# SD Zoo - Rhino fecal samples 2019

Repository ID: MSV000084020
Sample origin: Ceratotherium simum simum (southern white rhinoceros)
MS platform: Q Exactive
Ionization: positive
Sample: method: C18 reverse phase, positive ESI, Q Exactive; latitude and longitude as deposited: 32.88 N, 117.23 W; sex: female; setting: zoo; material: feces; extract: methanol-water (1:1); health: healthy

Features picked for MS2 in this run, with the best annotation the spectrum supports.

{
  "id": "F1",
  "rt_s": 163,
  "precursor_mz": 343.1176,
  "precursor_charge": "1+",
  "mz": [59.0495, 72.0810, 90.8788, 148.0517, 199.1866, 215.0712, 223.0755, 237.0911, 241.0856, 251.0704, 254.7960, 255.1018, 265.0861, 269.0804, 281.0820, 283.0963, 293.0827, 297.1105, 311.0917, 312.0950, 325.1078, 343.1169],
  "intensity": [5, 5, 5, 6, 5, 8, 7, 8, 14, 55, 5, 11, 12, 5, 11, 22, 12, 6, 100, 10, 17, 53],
  "annotation": ["C3H7O+", "", "", "", "", "C13H11O3+ (C6H8O3 lost)", "C15H11O2+ (C4H8O4 lost)", "C16H13O2+ (C3H6O4 lost)", "C15H13O3+ (C4H6O3 lost)", "C16H11O3+ (C3H8O3 lost)", "", "C16H15O3+ (C3H4O3 lost)", "C17H13O3+ (C2H6O3 lost)", "C16H13O4+ (C3H6O2 lost)", "", "C17H15O4+ (C2H4O2 lost)", "", "", "C18H15O5+ (CH4O lost)", "", "C19H17O5+ (H2O lost)", "precursor"]
}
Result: C19H19O6+; most likely C19H18O6 as [M+H]+. No structure assigned. Confidence 0.74.

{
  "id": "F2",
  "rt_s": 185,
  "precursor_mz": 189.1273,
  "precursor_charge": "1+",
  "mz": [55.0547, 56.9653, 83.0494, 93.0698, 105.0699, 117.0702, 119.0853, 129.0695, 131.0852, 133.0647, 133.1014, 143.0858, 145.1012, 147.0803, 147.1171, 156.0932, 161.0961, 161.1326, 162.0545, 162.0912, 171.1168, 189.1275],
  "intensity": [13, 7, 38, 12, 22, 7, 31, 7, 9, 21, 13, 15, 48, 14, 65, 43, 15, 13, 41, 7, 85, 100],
  "annotation": ["C4H7+ (C9H10O lost)", "", "C5H7O+ (C8H10 lost)", "C7H9+ (C6H8O lost)", "C8H9+ (C5H8O lost)", "C9H9+ (C4H8O lost)", "C9H11+ (C4H6O lost)", "C10H9+ (C3H8O lost)", "C10H11+ (C3H6O lost)", "C9H9O+ (C4H8 lost)", "C10H13+ (C3H4O lost)", "C11H11+ (C2H6O lost)", "C11H13+ (C2H4O lost)", "C10H11O+ (C3H6 lost)", "C11H15+ (C2H2O lost)", "C12H12+•", "C11H13O+ (C2H4 lost)", "C12H17+ (CO lost)", "", "", "C13H15+ (H2O lost)", "precursor"]
}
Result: Ion formula C13H17O+; adduct and structure open. Confidence 1.00.

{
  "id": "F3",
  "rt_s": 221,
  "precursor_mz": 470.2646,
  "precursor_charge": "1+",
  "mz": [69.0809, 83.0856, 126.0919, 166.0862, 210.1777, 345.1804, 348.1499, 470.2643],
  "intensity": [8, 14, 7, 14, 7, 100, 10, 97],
  "annotation": ["", "C6H11+", "C7H12NO+", "C9H12NO2+", "", "C19H25N2O4+ (C7H11NO lost)", "", "precursor"]
}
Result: Ion formula C26H36N3O5+; adduct and structure open. Possibly formed in the source. Confidence 0.92.

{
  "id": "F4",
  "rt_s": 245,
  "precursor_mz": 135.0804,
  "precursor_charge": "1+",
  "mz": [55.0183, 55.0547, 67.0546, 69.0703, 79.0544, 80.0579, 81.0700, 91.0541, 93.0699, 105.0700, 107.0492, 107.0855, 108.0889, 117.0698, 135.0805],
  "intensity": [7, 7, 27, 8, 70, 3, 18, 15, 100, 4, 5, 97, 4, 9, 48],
  "annotation": ["", "C4H7+ (C5H4O lost)", "C5H7+ (C4H4O lost)", "C5H9+ (C4H2O lost)", "C6H7+ (C3H4O lost)", "", "C6H9+ (C3H2O lost)", "C7H7+ (C2H4O lost)", "C7H9+ (C2H2O lost)", "C8H9+ (CH2O lost)", "", "C8H11+ (CO lost)", "", "C9H9+ (H2O lost)", "precursor"]
}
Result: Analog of Benzyl alcohol (OCc1ccccc1); mass difference +26.0157, +C2H2. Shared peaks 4, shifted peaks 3. Formula C9H10O, [M+H]+. Most simply C2H2 more (two carbons and a double bond), position undetermined. The link is tentative.

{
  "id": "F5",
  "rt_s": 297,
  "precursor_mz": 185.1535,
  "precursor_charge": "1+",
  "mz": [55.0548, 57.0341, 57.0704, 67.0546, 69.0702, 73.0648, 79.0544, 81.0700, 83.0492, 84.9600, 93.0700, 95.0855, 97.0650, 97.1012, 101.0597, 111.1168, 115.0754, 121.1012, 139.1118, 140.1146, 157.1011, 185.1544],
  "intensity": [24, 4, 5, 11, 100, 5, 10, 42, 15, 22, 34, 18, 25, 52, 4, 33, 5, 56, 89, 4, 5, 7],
  "annotation": ["C4H7+ (C7H14O2 lost)", "C3H5O+ (C8H16O lost)", "C4H9+ (C7H12O2 lost)", "C5H7+ (C6H14O2 lost)", "C5H9+ (C6H12O2 lost)", "C4H9O+ (C7H12O lost)", "C6H7+ (C5H14O2 lost)", "C6H9+ (C5H12O2 lost)", "C5H7O+ (C6H14O lost)", "", "C7H9+ (C4H12O2 lost)", "C7H11+ (C4H10O2 lost)", "C6H9O+ (C5H12O lost)", "C7H13+ (C4H8O2 lost)", "C5H9O2+ (C6H12 lost)", "C8H15+ (C3H6O2 lost)", "C6H11O2+ (C5H10 lost)", "C9H13+ (C2H8O2 lost)", "C9H15O+ (C2H6O lost)", "", "", "precursor"]
}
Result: Ion formula C11H21O2+; adduct and structure open. Confidence 1.00.

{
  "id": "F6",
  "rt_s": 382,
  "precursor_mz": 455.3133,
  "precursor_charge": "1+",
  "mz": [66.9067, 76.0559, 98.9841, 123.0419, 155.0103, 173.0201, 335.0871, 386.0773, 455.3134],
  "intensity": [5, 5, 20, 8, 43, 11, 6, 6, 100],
  "annotation": ["", "", "", "C5H8NaO2+", "", "C8H6NaO3+", "", "", "precursor"]
}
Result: C27H44NaO4+; most likely C27H44O4 as [M+Na]+. No structure assigned. Another ion of the same compound would help confirm this. Confidence 0.91.
